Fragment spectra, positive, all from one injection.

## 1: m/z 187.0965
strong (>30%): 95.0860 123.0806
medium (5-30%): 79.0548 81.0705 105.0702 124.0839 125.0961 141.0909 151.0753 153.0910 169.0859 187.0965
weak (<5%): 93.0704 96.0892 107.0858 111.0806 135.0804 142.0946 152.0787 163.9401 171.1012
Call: The ion is C9H15O4+. tR 2.1 min.
Peak formulas, by exact mass: m/z 79.0548 C6H7+ | m/z 81.0705 C6H9+ | m/z 95.0860 C7H11+ | m/z 105.0702 C8H9+ | m/z 107.0858 C8H11+ | m/z 111.0806 C7H11O+ | m/z 123.0806 C8H11O+ | m/z 141.0909 C8H13O2+ | m/z 151.0753 C9H11O2+ | m/z 169.0859 C9H13O3+ | m/z 187.0965 precursor

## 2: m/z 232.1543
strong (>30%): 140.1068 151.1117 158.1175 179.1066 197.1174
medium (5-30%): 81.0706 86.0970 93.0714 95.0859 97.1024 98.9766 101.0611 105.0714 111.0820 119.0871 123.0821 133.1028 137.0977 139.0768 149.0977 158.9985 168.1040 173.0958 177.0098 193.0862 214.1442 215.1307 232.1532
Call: The ion is C11H22NO4+. tR 2.1 min.
Peak formulas, by exact mass: m/z 81.0706 C6H9+ | m/z 86.0970 C5H12N+ | m/z 95.0859 C7H11+ | m/z 140.1068 C8H14NO+ | m/z 151.1117 C10H15O+ | m/z 158.1175 C8H16NO2+ | m/z 179.1066 C11H15O2+ | m/z 197.1174 C11H17O3+ | m/z 214.1442 C11H20NO3+ | m/z 232.1532 precursor

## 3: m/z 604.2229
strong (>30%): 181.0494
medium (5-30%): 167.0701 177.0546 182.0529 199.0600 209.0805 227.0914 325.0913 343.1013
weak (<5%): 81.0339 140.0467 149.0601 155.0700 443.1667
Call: C26H38NO15+; most likely C26H34O15 as [M+NH4]+. No structure assigned. Class: Tannins. tR 2.1 min.
Structure candidates for C26H34O15 [M+NH4]+, most likely first: 0.45 COc1cc(C(=O)OCC2OC(OC(CO)C(O)c3cc(OC)c(O)c(OC)c3)C(O)C(O)C2O)cc(OC)c1O | 0.10 COc1cc(C(=O)OCC2OC(Oc3c(OC)cc(C(O)C(O)CO)cc3OC)C(O)C(O)C2O)cc(OC)c1O (in silico) | 0.45 something else
Peak formulas, by exact mass: m/z 167.0701 C9H11O3+ | m/z 177.0546 C10H9O3+ | m/z 181.0494 C9H9O4+ | m/z 199.0600 C9H11O5+ | m/z 209.0805 C11H13O4+ | m/z 227.0914 C11H15O5+ | m/z 325.0913 C15H17O8+ | m/z 343.1013 C15H19O9+

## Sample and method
Listed for the study as a whole: Homo sapiens, environmental samples
Acquired on: Orbitrap (Q-Exactive)
Study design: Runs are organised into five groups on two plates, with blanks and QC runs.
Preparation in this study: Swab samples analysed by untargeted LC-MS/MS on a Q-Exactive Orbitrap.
Material: swab
